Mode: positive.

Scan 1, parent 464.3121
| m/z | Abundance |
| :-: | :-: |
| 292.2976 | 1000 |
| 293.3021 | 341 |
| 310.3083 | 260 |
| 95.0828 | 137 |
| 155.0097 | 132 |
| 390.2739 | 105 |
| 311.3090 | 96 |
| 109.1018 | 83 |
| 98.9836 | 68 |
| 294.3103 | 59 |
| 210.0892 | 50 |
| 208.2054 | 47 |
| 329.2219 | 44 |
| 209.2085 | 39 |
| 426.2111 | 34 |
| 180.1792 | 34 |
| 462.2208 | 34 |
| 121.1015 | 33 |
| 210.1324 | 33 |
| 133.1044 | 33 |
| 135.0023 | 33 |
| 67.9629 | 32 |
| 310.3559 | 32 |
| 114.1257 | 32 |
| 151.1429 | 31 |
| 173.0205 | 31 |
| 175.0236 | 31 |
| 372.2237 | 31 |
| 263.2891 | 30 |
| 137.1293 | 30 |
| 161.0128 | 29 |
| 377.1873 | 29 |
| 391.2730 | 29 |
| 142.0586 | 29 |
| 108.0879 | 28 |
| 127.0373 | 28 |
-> Likely formula C23H46NO6P ([M+H]+, ion C23H47NO6P+). Eluted at 6.6 min.
Annotated peaks: m/z 390.2739 C20H41NO4P+ (loss of C3H6O2) | m/z 329.2219 C18H34O3P+ (loss of C5H13NO3) | m/z 310.3083 C20H40NO+ (loss of C3H7O5P) | m/z 292.2976 C20H38N+ (loss of C3H9O6P) | m/z 210.0892 C7H17NO4P+ | m/z 208.2054 C14H26N+ | m/z 155.0097 C3H8O5P+ | m/z 109.1018 C8H13+ | m/z 98.9836 H4O4P+
Chance of each structure for C23H46NO6P [M+H]+: CCCCCC=CCC=CCCCCCCCCNCCOP(=O)(O)OCC(O)CO (in silico) 0.14 | none of these 0.86

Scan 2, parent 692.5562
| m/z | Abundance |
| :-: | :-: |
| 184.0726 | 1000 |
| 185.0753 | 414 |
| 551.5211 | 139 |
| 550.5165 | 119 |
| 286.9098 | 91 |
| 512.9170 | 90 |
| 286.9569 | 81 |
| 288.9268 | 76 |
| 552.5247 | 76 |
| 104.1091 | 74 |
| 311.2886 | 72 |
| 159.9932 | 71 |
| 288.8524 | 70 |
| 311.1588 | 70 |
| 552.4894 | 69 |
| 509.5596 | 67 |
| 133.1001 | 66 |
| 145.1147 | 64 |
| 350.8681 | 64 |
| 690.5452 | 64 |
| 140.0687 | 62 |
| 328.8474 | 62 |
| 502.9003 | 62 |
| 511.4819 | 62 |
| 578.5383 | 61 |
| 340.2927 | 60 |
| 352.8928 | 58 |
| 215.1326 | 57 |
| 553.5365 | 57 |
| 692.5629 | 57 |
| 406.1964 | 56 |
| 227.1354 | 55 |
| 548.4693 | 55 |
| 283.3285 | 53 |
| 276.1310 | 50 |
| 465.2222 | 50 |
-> Level 3: PC O-30:0 | C38H78NO7P | [M+H]+. Eluted at 13.3 min.
Annotated peaks: m/z 692.5629 C38H79NO7P+ (precursor) | m/z 550.5165 C35H68NO3+ (loss of C3H11O4P) | m/z 184.0726 C5H15NO4P+ | m/z 133.1001 C10H13+

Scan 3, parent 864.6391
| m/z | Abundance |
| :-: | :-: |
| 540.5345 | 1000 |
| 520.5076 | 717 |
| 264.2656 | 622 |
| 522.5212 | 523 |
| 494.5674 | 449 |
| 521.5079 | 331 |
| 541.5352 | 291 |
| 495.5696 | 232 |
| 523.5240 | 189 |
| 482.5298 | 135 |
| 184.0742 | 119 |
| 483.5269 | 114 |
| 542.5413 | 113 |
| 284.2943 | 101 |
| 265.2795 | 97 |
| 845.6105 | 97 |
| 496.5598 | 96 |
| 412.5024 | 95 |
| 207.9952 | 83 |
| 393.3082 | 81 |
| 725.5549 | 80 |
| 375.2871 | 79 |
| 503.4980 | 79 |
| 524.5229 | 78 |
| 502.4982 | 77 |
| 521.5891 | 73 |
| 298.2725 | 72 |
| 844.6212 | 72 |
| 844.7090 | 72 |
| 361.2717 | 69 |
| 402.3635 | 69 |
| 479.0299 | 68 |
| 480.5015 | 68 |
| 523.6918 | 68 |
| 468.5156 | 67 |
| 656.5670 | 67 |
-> Likely formula C46H89NO13 ([M+H]+, ion C46H90NO13+). Likely class: Sphingolipids. Eluted at 9.9 min.
Annotated peaks: m/z 540.5345 C34H70NO3+ | m/z 522.5212 C34H68NO2+ | m/z 520.5076 C34H66NO2+ | m/z 502.4982 C34H64NO+ | m/z 494.5674 C34H72N+ | m/z 482.5298 C32H68NO+ | m/z 468.5156 C31H66NO+ | m/z 375.2871 C24H39O3+ | m/z 361.2717 C23H37O3+ | m/z 298.2725 C18H36NO2+ | m/z 284.2943 C18H38NO+

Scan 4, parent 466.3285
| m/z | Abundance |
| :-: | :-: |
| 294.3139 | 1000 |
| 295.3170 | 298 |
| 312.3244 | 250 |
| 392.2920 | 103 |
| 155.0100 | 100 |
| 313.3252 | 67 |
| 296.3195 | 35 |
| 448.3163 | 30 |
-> Likely formula C23H48NO6P ([M+H]+, ion C23H49NO6P+). Likely class: Glycerophospholipids. Eluted at 7.0 min.
Annotated peaks: m/z 392.2920 C20H43NO4P+ (loss of C3H6O2) | m/z 312.3244 C20H42NO+ (loss of C3H7O5P) | m/z 294.3139 C20H40N+ (loss of C3H9O6P) | m/z 155.0100 C3H8O5P+
Chance of each structure for C23H48NO6P [M+H]+: CCCCCCCCC=CCCCCCCCCNCCOP(=O)(O)OCC(O)CO (in silico) 0.09 | none of these 0.91

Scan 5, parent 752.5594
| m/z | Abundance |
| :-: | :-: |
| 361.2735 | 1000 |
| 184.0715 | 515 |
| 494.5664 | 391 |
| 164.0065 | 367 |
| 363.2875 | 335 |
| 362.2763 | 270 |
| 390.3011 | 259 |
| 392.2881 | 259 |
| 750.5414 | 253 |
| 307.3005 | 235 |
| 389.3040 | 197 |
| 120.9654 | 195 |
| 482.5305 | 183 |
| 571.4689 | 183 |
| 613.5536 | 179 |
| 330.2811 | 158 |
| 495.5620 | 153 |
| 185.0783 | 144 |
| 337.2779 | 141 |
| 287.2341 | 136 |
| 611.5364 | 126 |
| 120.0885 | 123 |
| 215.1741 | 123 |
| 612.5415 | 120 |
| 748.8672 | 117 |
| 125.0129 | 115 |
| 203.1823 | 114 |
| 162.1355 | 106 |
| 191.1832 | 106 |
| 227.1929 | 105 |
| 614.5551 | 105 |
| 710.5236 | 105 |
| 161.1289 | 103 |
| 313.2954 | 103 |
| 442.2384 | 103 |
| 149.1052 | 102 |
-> The ion is C43H79NO7P+. Likely class: Glycerophospholipids. Eluted at 10.4 min.
Annotated peaks: m/z 710.5236 C41H75O7P+• | m/z 613.5536 C41H73O3+ (loss of C2H6NO4P) | m/z 611.5364 C41H71O3+ (loss of C2H8NO4P) | m/z 571.4689 C37H63O4+ (loss of C6H16NO3P) | m/z 494.5664 C34H72N+ | m/z 482.5305 C32H68NO+ | m/z 390.3011 C24H40NO3+ | m/z 389.3040 C25H41O3+ | m/z 363.2875 C23H39O3+ | m/z 361.2735 C23H37O3+ | m/z 337.2779 C24H35N+• | m/z 307.3005 C21H39O+

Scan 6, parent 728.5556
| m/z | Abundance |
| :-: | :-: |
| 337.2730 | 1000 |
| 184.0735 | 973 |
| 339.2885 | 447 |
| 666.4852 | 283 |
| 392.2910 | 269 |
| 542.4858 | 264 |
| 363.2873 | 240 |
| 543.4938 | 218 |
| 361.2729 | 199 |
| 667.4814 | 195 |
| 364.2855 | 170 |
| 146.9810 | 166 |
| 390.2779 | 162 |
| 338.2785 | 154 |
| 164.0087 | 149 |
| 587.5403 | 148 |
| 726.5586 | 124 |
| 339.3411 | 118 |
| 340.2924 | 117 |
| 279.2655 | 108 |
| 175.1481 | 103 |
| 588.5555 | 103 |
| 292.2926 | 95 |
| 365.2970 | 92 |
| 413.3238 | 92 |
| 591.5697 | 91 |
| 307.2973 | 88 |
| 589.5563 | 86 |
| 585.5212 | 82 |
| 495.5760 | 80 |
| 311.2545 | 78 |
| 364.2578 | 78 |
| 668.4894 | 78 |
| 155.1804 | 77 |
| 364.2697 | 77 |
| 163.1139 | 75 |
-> The ion is C41H79NO7P+. Likely class: Glycerophospholipids. Eluted at 10.1 min.
Annotated peaks: m/z 666.4852 C38H69NO6P+ (loss of C3H10O) | m/z 591.5697 C39H75O3+ (loss of C2H4NO4P) | m/z 589.5563 C39H73O3+ (loss of C2H6NO4P) | m/z 587.5403 C39H71O3+ (loss of C2H8NO4P) | m/z 585.5212 C39H69O3+ (loss of C2H10NO4P) | m/z 543.4938 C40H63+ (loss of CH16NO7P) | m/z 542.4858 C40H62+• | m/z 392.2910 C20H43NO4P+ | m/z 364.2855 C22H38NO3+ | m/z 363.2873 C23H39O3+ | m/z 361.2729 C23H37O3+ | m/z 339.2885 C21H39O3+ | m/z 337.2730 C21H37O3+ | m/z 307.2973 C21H39O+ | m/z 184.0735 C5H15NO4P+ | m/z 175.1481 C13H19+

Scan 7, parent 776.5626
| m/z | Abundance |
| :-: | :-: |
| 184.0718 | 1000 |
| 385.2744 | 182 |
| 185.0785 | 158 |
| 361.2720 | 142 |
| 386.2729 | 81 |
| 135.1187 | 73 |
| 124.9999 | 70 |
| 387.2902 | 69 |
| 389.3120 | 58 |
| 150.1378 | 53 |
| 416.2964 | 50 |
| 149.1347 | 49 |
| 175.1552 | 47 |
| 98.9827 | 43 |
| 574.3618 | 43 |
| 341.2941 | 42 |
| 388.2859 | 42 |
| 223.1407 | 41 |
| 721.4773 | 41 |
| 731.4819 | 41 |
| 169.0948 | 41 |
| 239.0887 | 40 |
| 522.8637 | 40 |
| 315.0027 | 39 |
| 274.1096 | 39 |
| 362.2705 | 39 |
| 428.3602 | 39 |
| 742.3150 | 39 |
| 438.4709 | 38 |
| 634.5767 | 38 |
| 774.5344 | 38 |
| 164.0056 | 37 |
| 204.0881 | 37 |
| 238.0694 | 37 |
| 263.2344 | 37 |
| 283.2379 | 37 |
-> The ion is best explained as C45H79NO7P+. Eluted at 7.3 min.
Annotated peaks: m/z 574.3618 C33H53NO5P+ | m/z 416.2964 C29H38NO+ | m/z 388.2859 C24H38NO3+ | m/z 387.2902 C25H39O3+ | m/z 385.2744 C25H37O3+ | m/z 361.2720 C23H37O3+ | m/z 184.0718 C9H12O4+• | m/z 124.9999 C2H6O4P+

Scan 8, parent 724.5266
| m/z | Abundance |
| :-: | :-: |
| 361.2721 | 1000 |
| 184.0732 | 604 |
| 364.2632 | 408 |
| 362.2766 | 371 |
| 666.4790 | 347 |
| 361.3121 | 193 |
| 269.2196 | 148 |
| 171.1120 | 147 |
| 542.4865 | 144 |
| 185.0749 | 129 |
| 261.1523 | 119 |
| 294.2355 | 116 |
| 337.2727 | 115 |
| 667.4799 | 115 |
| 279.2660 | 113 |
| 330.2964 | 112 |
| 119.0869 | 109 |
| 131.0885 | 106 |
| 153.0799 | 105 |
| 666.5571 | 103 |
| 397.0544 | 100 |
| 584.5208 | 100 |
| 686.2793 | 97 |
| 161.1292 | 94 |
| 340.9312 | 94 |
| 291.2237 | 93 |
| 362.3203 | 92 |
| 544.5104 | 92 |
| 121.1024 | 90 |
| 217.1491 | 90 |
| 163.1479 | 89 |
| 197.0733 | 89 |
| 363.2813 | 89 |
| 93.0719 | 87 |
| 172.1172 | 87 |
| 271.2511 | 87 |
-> Formula only (level 4): ion C41H75NO7P+; adduct uncertain. Eluted at 6.5 min.
Annotated peaks: m/z 544.5104 C36H66NO2+ (loss of C5H9O5P) | m/z 364.2632 C25H34NO+ | m/z 361.3121 C24H41O2+ | m/z 361.2721 C23H37O3+ | m/z 337.2727 C21H37O3+ | m/z 261.1523 C19H19N+• | m/z 184.0732 C5H15NO4P+ | m/z 163.1479 C12H19+

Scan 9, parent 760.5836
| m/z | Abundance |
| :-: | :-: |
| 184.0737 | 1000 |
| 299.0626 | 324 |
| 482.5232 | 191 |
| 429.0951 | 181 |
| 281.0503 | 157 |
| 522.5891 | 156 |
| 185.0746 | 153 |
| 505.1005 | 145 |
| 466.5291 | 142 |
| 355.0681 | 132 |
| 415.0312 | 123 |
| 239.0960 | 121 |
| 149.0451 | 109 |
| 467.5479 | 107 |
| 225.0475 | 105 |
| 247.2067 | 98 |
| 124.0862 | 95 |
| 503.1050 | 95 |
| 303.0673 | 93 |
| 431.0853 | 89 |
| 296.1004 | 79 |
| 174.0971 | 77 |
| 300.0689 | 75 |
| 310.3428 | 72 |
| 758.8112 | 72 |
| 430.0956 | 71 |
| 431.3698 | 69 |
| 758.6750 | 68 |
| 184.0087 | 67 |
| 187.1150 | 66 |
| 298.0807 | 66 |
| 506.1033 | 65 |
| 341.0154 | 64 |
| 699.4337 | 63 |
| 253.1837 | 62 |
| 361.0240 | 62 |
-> PC 34:1, C42H82NO8P, [M+H]+; phosphatidylcholine by its class-specific fragments. Eluted at 12.5 min.
Annotated peaks: m/z 431.3698 C25H51O5+ | m/z 247.2067 C17H27O+ | m/z 184.0737 C5H15NO4P+ | m/z 149.0451 C5H9O5+

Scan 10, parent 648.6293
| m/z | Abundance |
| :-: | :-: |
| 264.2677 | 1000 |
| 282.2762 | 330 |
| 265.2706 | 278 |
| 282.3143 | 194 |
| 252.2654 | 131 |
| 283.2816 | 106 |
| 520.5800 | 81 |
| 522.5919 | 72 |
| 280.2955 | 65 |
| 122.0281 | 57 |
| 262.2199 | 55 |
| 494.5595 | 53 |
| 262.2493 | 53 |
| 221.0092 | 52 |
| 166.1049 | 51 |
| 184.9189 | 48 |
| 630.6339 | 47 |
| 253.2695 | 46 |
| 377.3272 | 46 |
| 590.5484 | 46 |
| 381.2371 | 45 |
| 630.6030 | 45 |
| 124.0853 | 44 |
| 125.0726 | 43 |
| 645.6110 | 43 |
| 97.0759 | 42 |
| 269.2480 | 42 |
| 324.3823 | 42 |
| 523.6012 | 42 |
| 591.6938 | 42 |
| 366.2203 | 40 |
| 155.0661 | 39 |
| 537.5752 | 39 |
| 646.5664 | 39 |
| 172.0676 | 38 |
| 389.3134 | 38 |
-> Head-group and chain ions give ceramide: Cer 18:1;O2/24:1, C42H81NO3, [M+H]+. Double-bond positions are not determined. Eluted at 12.8 min.
Annotated peaks: m/z 590.5484 C38H72NO3+ (loss of C4H10) | m/z 520.5800 C36H74N+ (loss of C6H8O3) | m/z 282.3143 C19H40N+ | m/z 269.2480 C17H33O2+ | m/z 264.2677 C18H34N+

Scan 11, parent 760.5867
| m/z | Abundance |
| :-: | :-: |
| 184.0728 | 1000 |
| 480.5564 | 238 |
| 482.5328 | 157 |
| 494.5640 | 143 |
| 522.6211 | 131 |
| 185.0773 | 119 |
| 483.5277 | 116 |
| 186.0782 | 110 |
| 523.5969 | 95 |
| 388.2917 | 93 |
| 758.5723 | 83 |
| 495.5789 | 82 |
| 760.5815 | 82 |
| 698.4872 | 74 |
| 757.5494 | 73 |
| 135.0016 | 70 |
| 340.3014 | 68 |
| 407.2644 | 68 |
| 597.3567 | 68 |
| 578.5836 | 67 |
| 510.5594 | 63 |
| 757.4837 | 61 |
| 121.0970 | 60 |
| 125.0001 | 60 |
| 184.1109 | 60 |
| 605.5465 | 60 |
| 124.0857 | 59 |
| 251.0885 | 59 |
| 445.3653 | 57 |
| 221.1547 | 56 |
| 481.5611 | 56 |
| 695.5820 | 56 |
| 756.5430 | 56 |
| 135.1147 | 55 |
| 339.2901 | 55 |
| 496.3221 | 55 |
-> Level 3: PC 34:1 | C42H82NO8P | [M+H]+. Sum composition; the individual chains are not resolved. Eluted at 12.9 min.
Annotated peaks: m/z 760.5815 C42H83NO8P+ (precursor) | m/z 605.5465 C39H73O4+ (loss of C3H10NO4P) | m/z 578.5836 C38H76NO2+ (loss of C4H7O6P) | m/z 510.5594 C34H72NO+ | m/z 494.5640 C34H72N+ | m/z 340.3014 C24H38N+ | m/z 339.2901 C21H39O3+ | m/z 221.1547 C14H21O2+ | m/z 184.1109 C13H14N+ | m/z 184.0728 C5H15NO4P+ | m/z 125.0001 C2H6O4P+

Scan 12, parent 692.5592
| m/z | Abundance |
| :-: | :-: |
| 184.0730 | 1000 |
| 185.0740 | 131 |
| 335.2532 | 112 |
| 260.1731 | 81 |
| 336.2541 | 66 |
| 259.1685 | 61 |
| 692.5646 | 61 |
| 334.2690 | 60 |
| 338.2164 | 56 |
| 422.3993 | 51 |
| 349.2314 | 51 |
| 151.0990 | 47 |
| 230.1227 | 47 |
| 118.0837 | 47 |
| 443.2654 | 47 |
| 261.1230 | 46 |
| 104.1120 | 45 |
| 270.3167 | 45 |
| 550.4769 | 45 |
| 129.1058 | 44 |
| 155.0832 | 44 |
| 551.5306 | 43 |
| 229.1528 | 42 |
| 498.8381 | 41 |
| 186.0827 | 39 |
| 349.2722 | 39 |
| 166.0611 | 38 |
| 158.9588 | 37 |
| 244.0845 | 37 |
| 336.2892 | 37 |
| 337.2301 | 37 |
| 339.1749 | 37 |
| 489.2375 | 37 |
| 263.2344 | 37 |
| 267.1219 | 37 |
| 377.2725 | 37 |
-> ether phosphatidylcholine; PC O-30:0; C38H78NO7P; [M+H]+. Only the total of carbons and double bonds is known. Eluted at 7.3 min.
Annotated peaks: m/z 692.5646 C38H79NO7P+ (precursor) | m/z 422.3993 C27H52NO2+ | m/z 336.2541 C20H34NO3+ | m/z 270.3167 C18H40N+ | m/z 261.1230 C12H22O4P+ | m/z 259.1685 C17H23O2+ | m/z 184.0730 C5H15NO4P+ | m/z 155.0832 C5H16O3P+

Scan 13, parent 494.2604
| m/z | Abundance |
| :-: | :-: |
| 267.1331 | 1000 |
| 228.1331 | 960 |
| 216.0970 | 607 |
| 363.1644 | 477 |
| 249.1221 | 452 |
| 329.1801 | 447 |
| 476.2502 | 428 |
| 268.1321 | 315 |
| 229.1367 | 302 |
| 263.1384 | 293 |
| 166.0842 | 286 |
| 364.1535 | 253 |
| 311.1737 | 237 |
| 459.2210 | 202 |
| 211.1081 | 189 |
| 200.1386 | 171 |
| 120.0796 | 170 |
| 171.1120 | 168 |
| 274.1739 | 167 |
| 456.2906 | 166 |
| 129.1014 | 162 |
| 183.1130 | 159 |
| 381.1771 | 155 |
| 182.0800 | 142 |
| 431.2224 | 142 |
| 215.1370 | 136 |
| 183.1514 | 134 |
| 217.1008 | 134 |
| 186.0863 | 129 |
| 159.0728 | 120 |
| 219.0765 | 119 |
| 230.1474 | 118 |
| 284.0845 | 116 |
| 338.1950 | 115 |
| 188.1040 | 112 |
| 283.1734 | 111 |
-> Likely formula C23H35N5O7 ([M+H]+, ion C23H36N5O7+). Likely class: Polypeptides. Eluted at 3.0 min.
Annotated peaks: m/z 476.2502 C23H34N5O6+ (loss of H2O) | m/z 459.2210 C23H31N4O6+ (loss of H2O + NH3) | m/z 381.1771 C17H25N4O6+ (loss of C6H11NO) | m/z 363.1644 C17H23N4O5+ (loss of C6H13NO2) | m/z 338.1950 C18H28NO5+ (loss of C5H8N4O2) | m/z 329.1801 C14H25N4O5+ (loss of C9H11NO2) | m/z 268.1321 C17H18NO2+ | m/z 267.1331 C13H19N2O4+ | m/z 263.1384 C14H19N2O3+ | m/z 249.1221 C13H17N2O3+ | m/z 228.1331 C10H18N3O3+ | m/z 219.0765 C11H11N2O3+ | m/z 216.0970 C8H14N3O4+ | m/z 211.1081 C10H15N2O3+ | m/z 200.1386 C9H18N3O2+ | m/z 186.0863 C7H12N3O3+ | m/z 183.1130 C9H15N2O2+ | m/z 182.0800 C9H12NO3+ | m/z 171.1120 C8H15N2O2+ | m/z 129.1014 C6H13N2O+ | m/z 120.0796 C8H10N+
Chance of each structure for C23H35N5O7 [M+H]+: CC(C)CC(N)C(=O)NC(CC(N)=O)C(=O)NC(C(=O)NC(Cc1ccccc1)C(=O)O)C(C)O (in silico) 0.07 | CCC(C)C(N)C(=O)NC(CC(N)=O)C(=O)NC(C(=O)NC(Cc1ccccc1)C(=O)O)C(C)O (in silico) 0.05 | none of these 0.88

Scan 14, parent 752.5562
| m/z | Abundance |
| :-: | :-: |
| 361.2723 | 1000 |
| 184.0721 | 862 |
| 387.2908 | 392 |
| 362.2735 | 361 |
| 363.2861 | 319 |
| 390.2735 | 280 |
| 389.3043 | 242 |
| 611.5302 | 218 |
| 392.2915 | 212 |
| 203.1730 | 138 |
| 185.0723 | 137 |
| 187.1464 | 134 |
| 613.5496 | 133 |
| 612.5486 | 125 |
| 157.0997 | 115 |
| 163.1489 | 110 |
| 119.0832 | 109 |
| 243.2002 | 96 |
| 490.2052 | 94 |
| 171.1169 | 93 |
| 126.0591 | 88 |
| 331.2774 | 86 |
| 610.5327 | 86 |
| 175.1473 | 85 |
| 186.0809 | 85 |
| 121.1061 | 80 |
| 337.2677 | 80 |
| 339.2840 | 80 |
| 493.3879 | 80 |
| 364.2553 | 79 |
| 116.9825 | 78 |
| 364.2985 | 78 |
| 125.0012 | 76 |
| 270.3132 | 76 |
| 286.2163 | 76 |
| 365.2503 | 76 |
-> The ion is C43H79NO7P+. Eluted at 7.2 min.
Annotated peaks: m/z 612.5486 C37H75NO3P+ (loss of C6H4O4) | m/z 610.5327 C37H73NO3P+ (loss of C6H6O4) | m/z 392.2915 C20H43NO4P+ | m/z 390.2735 C24H38O4+• | m/z 389.3043 C25H41O3+ | m/z 387.2908 C25H39O3+ | m/z 361.2723 C23H37O3+ | m/z 286.2163 C19H28NO+ | m/z 184.0721 C5H15NO4P+ | m/z 175.1473 C13H19+ | m/z 171.1169 C13H15+ | m/z 163.1489 C12H19+

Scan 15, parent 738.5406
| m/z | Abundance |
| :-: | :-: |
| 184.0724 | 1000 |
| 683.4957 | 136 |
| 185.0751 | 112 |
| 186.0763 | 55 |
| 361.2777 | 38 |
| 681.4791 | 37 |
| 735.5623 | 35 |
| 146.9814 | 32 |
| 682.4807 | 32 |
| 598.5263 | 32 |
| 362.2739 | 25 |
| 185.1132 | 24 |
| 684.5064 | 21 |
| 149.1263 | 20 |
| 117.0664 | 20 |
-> Likely formula C42H76NO7P ([M+H]+, ion C42H77NO7P+). Eluted at 8.8 min.
Annotated peaks: m/z 683.4957 C39H72O7P+ (loss of C3H5N) | m/z 184.0724 C5H15NO4P+

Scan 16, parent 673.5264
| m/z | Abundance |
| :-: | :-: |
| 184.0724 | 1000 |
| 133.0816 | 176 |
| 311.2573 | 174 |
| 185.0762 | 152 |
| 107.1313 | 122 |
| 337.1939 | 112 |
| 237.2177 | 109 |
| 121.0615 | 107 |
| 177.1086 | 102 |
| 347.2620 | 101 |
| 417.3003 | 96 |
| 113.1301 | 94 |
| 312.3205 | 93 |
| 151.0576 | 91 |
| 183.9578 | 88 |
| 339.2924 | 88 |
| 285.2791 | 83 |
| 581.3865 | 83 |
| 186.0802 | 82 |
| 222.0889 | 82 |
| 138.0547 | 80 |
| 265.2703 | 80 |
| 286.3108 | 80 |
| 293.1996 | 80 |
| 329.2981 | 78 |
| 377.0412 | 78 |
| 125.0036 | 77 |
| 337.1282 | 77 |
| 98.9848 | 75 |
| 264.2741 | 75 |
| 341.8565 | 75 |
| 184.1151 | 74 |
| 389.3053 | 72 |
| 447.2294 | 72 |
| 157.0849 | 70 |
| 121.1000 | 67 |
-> SM 32:2;O2, C37H73N2O6P, [M+H]+; sphingomyelin by its class-specific fragments. Only the total of carbons and double bonds is known. Eluted at 8.5 min.
Annotated peaks: m/z 311.2573 C19H35O3+ | m/z 286.3108 C18H40NO+ | m/z 285.2791 C18H37O2+ | m/z 222.0889 C8H17NO4P+ | m/z 184.0724 C5H15NO4P+ | m/z 157.0849 C8H13O3+ | m/z 138.0547 C7H8NO2+ | m/z 121.1000 C9H13+ | m/z 121.0615 C3H9N2O3+ | m/z 98.9848 H4O4P+

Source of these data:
Organism listed for the study: Pseudomonas aeruginosa group
MS platform: maXis
Study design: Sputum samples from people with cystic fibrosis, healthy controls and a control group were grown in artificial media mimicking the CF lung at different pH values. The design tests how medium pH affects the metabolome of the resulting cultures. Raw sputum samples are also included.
Material: sputum (uncultured)
Health: cystic fibrosis
Title: WinCF pH Experiments
Tags: cystic fibrosis
Repository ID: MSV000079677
